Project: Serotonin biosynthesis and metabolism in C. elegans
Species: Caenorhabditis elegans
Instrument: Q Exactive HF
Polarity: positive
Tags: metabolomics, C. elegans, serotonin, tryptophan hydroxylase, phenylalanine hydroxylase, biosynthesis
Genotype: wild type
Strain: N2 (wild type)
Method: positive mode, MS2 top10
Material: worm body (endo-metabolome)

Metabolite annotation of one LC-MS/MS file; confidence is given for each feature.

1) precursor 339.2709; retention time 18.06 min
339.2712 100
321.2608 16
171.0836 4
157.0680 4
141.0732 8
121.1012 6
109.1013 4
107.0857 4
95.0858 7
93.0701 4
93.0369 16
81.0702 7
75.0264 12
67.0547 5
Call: Level 4: C21H39OS+.
Fragment ions: 339.2712 = precursor; 321.2608 = C21H37S+ (loss of H2O); 171.0836 = C9H15OS+; 157.0680 = C8H13OS+; 141.0732 = C8H13S+; 121.1012 = C9H13+; 109.1013 = C8H13+; 107.0857 = C8H11+; 95.0858 = C7H11+; 93.0701 = C7H9+; 93.0369 = C3H9OS+; 81.0702 = C6H9+; 75.0264 = C3H7S+; 67.0547 = C5H7+

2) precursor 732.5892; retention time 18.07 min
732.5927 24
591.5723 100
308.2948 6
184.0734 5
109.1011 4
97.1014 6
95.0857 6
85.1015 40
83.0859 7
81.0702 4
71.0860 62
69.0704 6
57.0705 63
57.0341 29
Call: The ion is C41H83NO7P+. Estimated probability 0.98.
Fragment ions: 732.5927 = precursor; 591.5723 = C39H75O3+; 308.2948 = C20H38NO+; 184.0734 = C5H15NO4P+; 97.1014 = C7H13+; 95.0857 = C7H11+; 85.1015 = C6H13+; 83.0859 = C6H11+; 81.0702 = C6H9+; 71.0860 = C5H11+; 69.0704 = C5H9+; 57.0705 = C4H9+; 57.0341 = C3H5O+

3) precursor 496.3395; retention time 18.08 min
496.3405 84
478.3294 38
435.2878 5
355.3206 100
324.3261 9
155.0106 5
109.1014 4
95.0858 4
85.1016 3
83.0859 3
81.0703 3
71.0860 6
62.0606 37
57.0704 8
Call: LPE 19:0, C24H50NO7P, [M+H]+; lysophosphatidylethanolamine by its class-specific fragments.
Fragment ions: 496.3405 = precursor; 478.3294 = C24H49NO6P+ (loss of H2O); 435.2878 = C22H44O6P+ (loss of C2H7NO); 355.3206 = C22H43O3+; 324.3261 = C21H42NO+; 155.0106 = C3H8O5P+; 71.0860 = C5H11+; 62.0606 = C2H8NO+; 57.0704 = C4H9+

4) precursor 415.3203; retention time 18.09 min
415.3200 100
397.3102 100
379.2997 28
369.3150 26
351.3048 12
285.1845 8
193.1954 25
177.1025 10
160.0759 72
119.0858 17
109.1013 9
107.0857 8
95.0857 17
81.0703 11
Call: The ion is C27H43O3+. Estimated probability 0.95.
Fragment ions: 415.3200 = precursor; 397.3102 = C27H41O2+ (loss of H2O); 379.2997 = C27H39O+ (loss of 2 H2O); 369.3150 = C26H41O+ (loss of CH2O2); 351.3048 = C26H39+ (loss of CH2O2 + H2O); 285.1845 = C19H25O2+; 193.1954 = C14H25+; 119.0858 = C9H11+; 109.1013 = C8H13+; 107.0857 = C8H11+; 95.0857 = C7H11+; 81.0703 = C6H9+

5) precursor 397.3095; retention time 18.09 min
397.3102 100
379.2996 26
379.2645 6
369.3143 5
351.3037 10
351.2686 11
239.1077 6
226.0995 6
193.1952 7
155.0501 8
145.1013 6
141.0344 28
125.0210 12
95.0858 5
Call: The ion is C27H41O2+. Likely class: Steroids and steroid derivatives. Estimated probability 0.94.
Fragment ions: 397.3102 = precursor; 379.2996 = C27H39O+ (loss of H2O); 369.3143 = C26H41O+ (loss of CO); 351.3037 = C26H39+ (loss of CH2O2); 351.2686 = C25H35O+ (loss of C2H6O); 193.1952 = C14H25+; 155.0501 = C11H7O+; 145.1013 = C11H13+; 95.0858 = C7H11+

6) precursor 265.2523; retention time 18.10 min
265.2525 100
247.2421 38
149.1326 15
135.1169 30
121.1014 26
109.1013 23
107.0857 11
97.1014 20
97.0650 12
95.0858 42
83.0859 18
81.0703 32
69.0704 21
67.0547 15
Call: The ion is C18H33O+. Likely class: Fatty Acyls. Estimated probability 1.00.
Fragment ions: 265.2525 = precursor; 247.2421 = C18H31+ (loss of H2O); 149.1326 = C11H17+; 135.1169 = C10H15+; 121.1014 = C9H13+; 109.1013 = C8H13+; 107.0857 = C8H11+; 97.1014 = C7H13+; 97.0650 = C6H9O+; 95.0858 = C7H11+; 83.0859 = C6H11+; 81.0703 = C6H9+; 69.0704 = C5H9+; 67.0547 = C5H7+

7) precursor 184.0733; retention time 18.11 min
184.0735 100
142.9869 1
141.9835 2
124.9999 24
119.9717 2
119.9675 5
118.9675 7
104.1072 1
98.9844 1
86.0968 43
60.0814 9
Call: The ion is C5H15NO4P+. Estimated probability 1.00.
Fragment ions: 184.0735 = precursor; 124.9999 = C2H6O4P+ (loss of C3H9N); 86.0968 = C5H12N+ (loss of H3PO4); 60.0814 = C3H10N+

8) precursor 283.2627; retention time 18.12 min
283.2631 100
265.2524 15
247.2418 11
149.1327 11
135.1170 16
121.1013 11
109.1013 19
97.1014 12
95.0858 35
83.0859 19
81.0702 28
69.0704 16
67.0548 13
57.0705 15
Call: Ion C18H35O2+, likely [M+H]+ of C18H34O2; structure open. Estimated probability 0.80.
Fragment ions: 283.2631 = precursor; 265.2524 = C18H33O+ (loss of H2O); 247.2418 = C18H31+ (loss of 2 H2O); 149.1327 = C11H17+; 135.1170 = C10H15+; 121.1013 = C9H13+; 109.1013 = C8H13+; 97.1014 = C7H13+; 95.0858 = C7H11+; 83.0859 = C6H11+; 81.0702 = C6H9+; 69.0704 = C5H9+; 67.0548 = C5H7+; 57.0705 = C4H9+

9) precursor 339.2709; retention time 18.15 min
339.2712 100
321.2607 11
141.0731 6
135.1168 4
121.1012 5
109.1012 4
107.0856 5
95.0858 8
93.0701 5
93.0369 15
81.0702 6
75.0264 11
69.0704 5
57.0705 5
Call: Precursor ion composition C21H39OS+; no structure assigned.
Fragment ions: 339.2712 = precursor; 321.2607 = C21H37S+ (loss of H2O); 141.0731 = C8H13S+; 135.1168 = C10H15+; 121.1012 = C9H13+; 109.1012 = C8H13+; 107.0856 = C8H11+; 95.0858 = C7H11+; 93.0701 = C7H9+; 93.0369 = C3H9OS+; 81.0702 = C6H9+; 75.0264 = C3H7S+; 69.0704 = C5H9+; 57.0705 = C4H9+

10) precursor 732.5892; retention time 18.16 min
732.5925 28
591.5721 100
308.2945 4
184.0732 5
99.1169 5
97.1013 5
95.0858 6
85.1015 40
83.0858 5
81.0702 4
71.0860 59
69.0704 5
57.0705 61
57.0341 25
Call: The ion is C41H83NO7P+. Likely class: Glycerophospholipids. Estimated probability 0.98.
Fragment ions: 732.5925 = precursor; 591.5721 = C39H75O3+; 184.0732 = C5H15NO4P+; 99.1169 = C7H15+; 97.1013 = C7H13+; 95.0858 = C7H11+; 85.1015 = C6H13+; 83.0858 = C6H11+; 81.0702 = C6H9+; 71.0860 = C5H11+; 69.0704 = C5H9+; 57.0705 = C4H9+; 57.0341 = C3H5O+

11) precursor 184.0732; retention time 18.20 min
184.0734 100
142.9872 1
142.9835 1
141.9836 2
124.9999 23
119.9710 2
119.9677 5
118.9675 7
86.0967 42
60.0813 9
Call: The ion is C5H15NO4P+. May be an in-source fragment. Estimated probability 1.00.
Fragment ions: 184.0734 = precursor; 124.9999 = C2H6O4P+ (loss of C3H9N); 86.0967 = C5H12N+ (loss of H3PO4); 60.0813 = C3H10N+

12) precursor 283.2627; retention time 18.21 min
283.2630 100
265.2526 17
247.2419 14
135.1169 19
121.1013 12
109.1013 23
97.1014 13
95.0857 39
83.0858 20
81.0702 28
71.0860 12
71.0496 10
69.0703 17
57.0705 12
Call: Ion C18H35O2+, likely [M+H]+ of C18H34O2; structure open. Estimated probability 0.80.
Fragment ions: 283.2630 = precursor; 265.2526 = C18H33O+ (loss of H2O); 247.2419 = C18H31+ (loss of 2 H2O); 135.1169 = C10H15+; 121.1013 = C9H13+; 109.1013 = C8H13+; 97.1014 = C7H13+; 95.0857 = C7H11+; 83.0858 = C6H11+; 81.0702 = C6H9+; 71.0860 = C5H11+; 71.0496 = C4H7O+; 69.0703 = C5H9+; 57.0705 = C4H9+

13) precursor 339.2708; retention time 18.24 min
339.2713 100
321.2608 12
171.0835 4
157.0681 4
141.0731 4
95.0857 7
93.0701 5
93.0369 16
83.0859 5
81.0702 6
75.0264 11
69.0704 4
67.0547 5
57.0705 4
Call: Precursor ion composition C21H39OS+; no structure assigned.
Fragment ions: 339.2713 = precursor; 321.2608 = C21H37S+ (loss of H2O); 171.0835 = C9H15OS+; 157.0681 = C8H13OS+; 141.0731 = C8H13S+; 95.0857 = C7H11+; 93.0701 = C7H9+; 93.0369 = C3H9OS+; 83.0859 = C6H11+; 81.0702 = C6H9+; 75.0264 = C3H7S+; 69.0704 = C5H9+; 67.0547 = C5H7+; 57.0705 = C4H9+

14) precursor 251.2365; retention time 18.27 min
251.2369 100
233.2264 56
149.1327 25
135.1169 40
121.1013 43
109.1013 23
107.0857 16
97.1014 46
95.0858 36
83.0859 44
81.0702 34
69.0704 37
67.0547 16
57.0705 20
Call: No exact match. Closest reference: FA 18:1 ([M+H-H2O]+ 265.2526), shifted by -14.0157 (-CH2). That gives C17H31O+.
Fragment ions: 251.2369 = precursor; 233.2264 = C17H29+ (loss of H2O); 149.1327 = C11H17+; 135.1169 = C10H15+; 121.1013 = C9H13+; 109.1013 = C8H13+; 107.0857 = C8H11+; 97.1014 = C7H13+; 95.0858 = C7H11+; 83.0859 = C6H11+; 81.0702 = C6H9+; 69.0704 = C5H9+; 67.0547 = C5H7+; 57.0705 = C4H9+

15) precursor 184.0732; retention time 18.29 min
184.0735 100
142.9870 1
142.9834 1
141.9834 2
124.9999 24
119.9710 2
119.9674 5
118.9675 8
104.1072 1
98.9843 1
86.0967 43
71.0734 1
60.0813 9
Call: The ion is C5H15NO4P+. May be an in-source fragment. Estimated probability 1.00.
Fragment ions: 184.0735 = precursor; 124.9999 = C2H6O4P+ (loss of C3H9N); 86.0967 = C5H12N+ (loss of H3PO4); 60.0813 = C3H10N+

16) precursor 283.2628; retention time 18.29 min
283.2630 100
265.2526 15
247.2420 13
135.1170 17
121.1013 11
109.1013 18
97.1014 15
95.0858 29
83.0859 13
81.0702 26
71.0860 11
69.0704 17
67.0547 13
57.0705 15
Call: Ion C18H35O2+, likely [M+H]+ of C18H34O2; structure open. Estimated probability 0.80.
Fragment ions: 283.2630 = precursor; 265.2526 = C18H33O+ (loss of H2O); 247.2420 = C18H31+ (loss of 2 H2O); 135.1170 = C10H15+; 121.1013 = C9H13+; 109.1013 = C8H13+; 97.1014 = C7H13+; 95.0858 = C7H11+; 83.0859 = C6H11+; 81.0702 = C6H9+; 71.0860 = C5H11+; 69.0704 = C5H9+; 67.0547 = C5H7+; 57.0705 = C4H9+

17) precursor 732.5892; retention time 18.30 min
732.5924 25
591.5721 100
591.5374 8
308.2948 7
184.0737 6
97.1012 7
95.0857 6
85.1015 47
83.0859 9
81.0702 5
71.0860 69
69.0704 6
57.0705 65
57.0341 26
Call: The ion is C41H83NO7P+. Likely class: Glycerophospholipids. Estimated probability 0.98.
Fragment ions: 732.5924 = precursor; 591.5721 = C39H75O3+; 591.5374 = C38H71O4+; 308.2948 = C20H38NO+; 184.0737 = C5H15NO4P+; 97.1012 = C7H13+; 95.0857 = C7H11+; 85.1015 = C6H13+; 83.0859 = C6H11+; 81.0702 = C6H9+; 71.0860 = C5H11+; 69.0704 = C5H9+; 57.0705 = C4H9+; 57.0341 = C3H5O+

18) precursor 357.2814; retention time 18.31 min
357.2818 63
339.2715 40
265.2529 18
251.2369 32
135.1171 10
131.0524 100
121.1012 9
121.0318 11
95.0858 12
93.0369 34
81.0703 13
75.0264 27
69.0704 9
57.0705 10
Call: C21H41O2S+ fits the precursor and fragments; [M+H]+ of C21H40O2S. Structure not assigned.
Fragment ions: 357.2818 = precursor; 339.2715 = C21H39OS+ (loss of H2O); 265.2529 = C18H33O+ (loss of C3H8OS); 251.2369 = C17H31O+; 135.1171 = C10H15+; 131.0524 = C6H11OS+; 121.1012 = C9H13+; 121.0318 = C4H9O2S+; 95.0858 = C7H11+; 93.0369 = C3H9OS+; 81.0703 = C6H9+; 75.0264 = C3H7S+; 69.0704 = C5H9+; 57.0705 = C4H9+

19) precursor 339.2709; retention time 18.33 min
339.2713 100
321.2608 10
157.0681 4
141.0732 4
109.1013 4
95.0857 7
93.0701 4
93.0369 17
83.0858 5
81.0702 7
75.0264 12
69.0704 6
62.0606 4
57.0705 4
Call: Precursor ion composition C21H39OS+; no structure assigned. Co-elutes with 18, which gives this ion as a fragment: possibly formed in the source.
Fragment ions: 339.2713 = precursor; 321.2608 = C21H37S+ (loss of H2O); 157.0681 = C8H13OS+; 141.0732 = C8H13S+; 109.1013 = C8H13+; 95.0857 = C7H11+; 93.0701 = C7H9+; 93.0369 = C3H9OS+; 83.0858 = C6H11+; 81.0702 = C6H9+; 75.0264 = C3H7S+; 69.0704 = C5H9+; 57.0705 = C4H9+

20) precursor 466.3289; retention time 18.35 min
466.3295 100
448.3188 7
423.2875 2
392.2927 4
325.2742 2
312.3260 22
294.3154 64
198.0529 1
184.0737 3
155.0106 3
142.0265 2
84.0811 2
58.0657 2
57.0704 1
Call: Ion C23H49NO6P+, likely [M+H]+ of C23H48NO6P; structure open. Likely class: Glycerophospholipids. Estimated probability 0.96.
Fragment ions: 466.3295 = precursor; 448.3188 = C23H47NO5P+ (loss of H2O); 392.2927 = C20H43NO4P+ (loss of C3H6O2); 312.3260 = C20H42NO+; 294.3154 = C20H40N+; 184.0737 = C5H15NO4P+; 155.0106 = C3H8O5P+

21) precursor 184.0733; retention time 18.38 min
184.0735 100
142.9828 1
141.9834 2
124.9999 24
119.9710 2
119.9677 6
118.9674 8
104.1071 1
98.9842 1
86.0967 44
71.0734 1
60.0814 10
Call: The ion is C5H15NO4P+. May be an in-source fragment. Estimated probability 1.00.
Fragment ions: 184.0735 = precursor; 124.9999 = C2H6O4P+ (loss of C3H9N); 86.0967 = C5H12N+ (loss of H3PO4); 60.0814 = C3H10N+

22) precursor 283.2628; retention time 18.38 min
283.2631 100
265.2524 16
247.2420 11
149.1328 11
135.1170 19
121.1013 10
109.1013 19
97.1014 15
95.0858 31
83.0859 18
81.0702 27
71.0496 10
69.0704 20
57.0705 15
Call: Ion C18H35O2+, likely [M+H]+ of C18H34O2; structure open. Estimated probability 0.81.
Fragment ions: 283.2631 = precursor; 265.2524 = C18H33O+ (loss of H2O); 247.2420 = C18H31+ (loss of 2 H2O); 149.1328 = C11H17+; 135.1170 = C10H15+; 121.1013 = C9H13+; 109.1013 = C8H13+; 97.1014 = C7H13+; 95.0858 = C7H11+; 83.0859 = C6H11+; 81.0702 = C6H9+; 71.0496 = C4H7O+; 69.0704 = C5H9+; 57.0705 = C4H9+

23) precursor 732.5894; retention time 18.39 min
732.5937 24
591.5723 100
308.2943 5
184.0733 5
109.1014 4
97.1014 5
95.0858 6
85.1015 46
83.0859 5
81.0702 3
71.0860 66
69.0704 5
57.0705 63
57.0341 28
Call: The ion is C41H83NO7P+. Likely class: Glycerophospholipids. Estimated probability 0.98.
Fragment ions: 732.5937 = precursor; 591.5723 = C39H75O3+; 308.2943 = C20H38NO+; 184.0733 = C5H15NO4P+; 97.1014 = C7H13+; 95.0858 = C7H11+; 85.1015 = C6H13+; 83.0859 = C6H11+; 71.0860 = C5H11+; 69.0704 = C5H9+; 57.0705 = C4H9+; 57.0341 = C3H5O+

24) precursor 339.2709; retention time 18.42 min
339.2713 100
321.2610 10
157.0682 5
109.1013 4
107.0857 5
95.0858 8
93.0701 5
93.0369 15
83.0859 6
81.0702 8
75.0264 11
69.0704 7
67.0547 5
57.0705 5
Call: Formula only (level 4): ion C21H39OS+; adduct uncertain.
Fragment ions: 339.2713 = precursor; 321.2610 = C21H37S+ (loss of H2O); 157.0682 = C8H13OS+; 109.1013 = C8H13+; 107.0857 = C8H11+; 95.0858 = C7H11+; 93.0701 = C7H9+; 93.0369 = C3H9OS+; 83.0859 = C6H11+; 81.0702 = C6H9+; 75.0264 = C3H7S+; 69.0704 = C5H9+; 67.0547 = C5H7+; 57.0705 = C4H9+

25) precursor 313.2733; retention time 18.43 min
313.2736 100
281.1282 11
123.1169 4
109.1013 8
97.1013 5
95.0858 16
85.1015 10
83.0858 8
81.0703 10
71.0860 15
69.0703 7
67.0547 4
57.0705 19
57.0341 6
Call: The ion is C19H37O3+. Likely class: Glycerolipids. Estimated probability 1.00.
Fragment ions: 313.2736 = precursor; 123.1169 = C9H15+; 109.1013 = C8H13+; 97.1013 = C7H13+; 95.0858 = C7H11+; 85.1015 = C6H13+; 83.0858 = C6H11+; 81.0703 = C6H9+; 71.0860 = C5H11+; 69.0703 = C5H9+; 67.0547 = C5H7+; 57.0705 = C4H9+; 57.0341 = C3H5O+

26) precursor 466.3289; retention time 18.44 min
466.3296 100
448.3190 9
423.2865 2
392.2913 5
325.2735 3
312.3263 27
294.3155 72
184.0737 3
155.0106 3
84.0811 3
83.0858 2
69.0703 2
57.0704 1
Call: Ion C23H49NO6P+, likely [M+H]+ of C23H48NO6P; structure open. Likely class: Glycerophospholipids. Estimated probability 0.96.
Fragment ions: 466.3296 = precursor; 448.3190 = C23H47NO5P+ (loss of H2O); 312.3263 = C20H42NO+; 294.3155 = C20H40N+; 155.0106 = C3H8O5P+

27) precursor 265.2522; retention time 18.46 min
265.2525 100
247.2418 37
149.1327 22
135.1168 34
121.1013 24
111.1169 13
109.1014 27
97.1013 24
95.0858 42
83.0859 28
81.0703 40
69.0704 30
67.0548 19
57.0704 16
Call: The ion is C18H33O+. Estimated probability 1.00.
Fragment ions: 265.2525 = precursor; 247.2418 = C18H31+ (loss of H2O); 149.1327 = C11H17+; 135.1168 = C10H15+; 121.1013 = C9H13+; 111.1169 = C8H15+; 109.1014 = C8H13+; 97.1013 = C7H13+; 95.0858 = C7H11+; 83.0859 = C6H11+; 81.0703 = C6H9+; 69.0704 = C5H9+; 67.0548 = C5H7+; 57.0704 = C4H9+

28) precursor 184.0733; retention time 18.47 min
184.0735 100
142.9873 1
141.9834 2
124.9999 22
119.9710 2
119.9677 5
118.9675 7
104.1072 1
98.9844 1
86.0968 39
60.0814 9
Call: The ion is C5H15NO4P+. Estimated probability 1.00.
Fragment ions: 184.0735 = precursor; 124.9999 = C2H6O4P+ (loss of C3H9N); 86.0968 = C5H12N+ (loss of H3PO4); 60.0814 = C3H10N+

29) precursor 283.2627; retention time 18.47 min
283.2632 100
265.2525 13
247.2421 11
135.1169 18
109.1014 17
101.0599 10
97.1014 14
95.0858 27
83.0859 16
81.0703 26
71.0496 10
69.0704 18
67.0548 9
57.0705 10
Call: Ion C18H35O2+, likely [M+H]+ of C18H34O2; structure open. Estimated probability 0.80.
Fragment ions: 283.2632 = precursor; 265.2525 = C18H33O+ (loss of H2O); 247.2421 = C18H31+ (loss of 2 H2O); 135.1169 = C10H15+; 109.1014 = C8H13+; 101.0599 = C5H9O2+; 97.1014 = C7H13+; 95.0858 = C7H11+; 83.0859 = C6H11+; 81.0703 = C6H9+; 71.0496 = C4H7O+; 69.0704 = C5H9+; 67.0548 = C5H7+; 57.0705 = C4H9+

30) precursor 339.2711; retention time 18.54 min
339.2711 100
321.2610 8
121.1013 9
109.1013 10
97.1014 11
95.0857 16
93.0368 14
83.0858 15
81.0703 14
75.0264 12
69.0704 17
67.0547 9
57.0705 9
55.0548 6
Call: Level 4: C21H39OS+.
Fragment ions: 339.2711 = precursor; 321.2610 = C21H37S+ (loss of H2O); 121.1013 = C9H13+; 109.1013 = C8H13+; 97.1014 = C7H13+; 95.0857 = C7H11+; 93.0368 = C3H9OS+; 83.0858 = C6H11+; 81.0703 = C6H9+; 75.0264 = C3H7S+; 69.0704 = C5H9+; 67.0547 = C5H7+; 57.0705 = C4H9+; 55.0548 = C4H7+

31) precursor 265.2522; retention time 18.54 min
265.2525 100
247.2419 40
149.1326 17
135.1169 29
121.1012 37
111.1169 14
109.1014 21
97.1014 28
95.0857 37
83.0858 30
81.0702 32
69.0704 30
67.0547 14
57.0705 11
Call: The ion is C18H33O+. Likely class: Fatty Acyls. Estimated probability 1.00.
Fragment ions: 265.2525 = precursor; 247.2419 = C18H31+ (loss of H2O); 149.1326 = C11H17+; 135.1169 = C10H15+; 121.1012 = C9H13+; 111.1169 = C8H15+; 109.1014 = C8H13+; 97.1014 = C7H13+; 95.0857 = C7H11+; 83.0858 = C6H11+; 81.0702 = C6H9+; 69.0704 = C5H9+; 67.0547 = C5H7+; 57.0705 = C4H9+

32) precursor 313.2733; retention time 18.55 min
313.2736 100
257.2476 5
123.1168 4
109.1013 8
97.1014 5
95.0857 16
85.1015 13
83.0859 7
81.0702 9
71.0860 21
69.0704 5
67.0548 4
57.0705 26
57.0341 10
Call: The ion is C19H37O3+. Likely class: Glycerolipids. Estimated probability 1.00.
Fragment ions: 313.2736 = precursor; 257.2476 = C16H33O2+ (loss of C3H4O); 123.1168 = C9H15+; 109.1013 = C8H13+; 97.1014 = C7H13+; 95.0857 = C7H11+; 85.1015 = C6H13+; 83.0859 = C6H11+; 81.0702 = C6H9+; 71.0860 = C5H11+; 69.0704 = C5H9+; 67.0548 = C5H7+; 57.0705 = C4H9+; 57.0341 = C3H5O+

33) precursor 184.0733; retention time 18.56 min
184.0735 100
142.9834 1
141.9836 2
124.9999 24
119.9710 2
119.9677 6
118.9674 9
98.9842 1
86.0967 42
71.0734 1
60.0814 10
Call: The ion is C5H15NO4P+. Likely class: Organonitrogen compounds. May be an in-source fragment. Estimated probability 1.00.
Fragment ions: 184.0735 = precursor; 124.9999 = C2H6O4P+ (loss of C3H9N); 86.0967 = C5H12N+ (loss of H3PO4); 60.0814 = C3H10N+
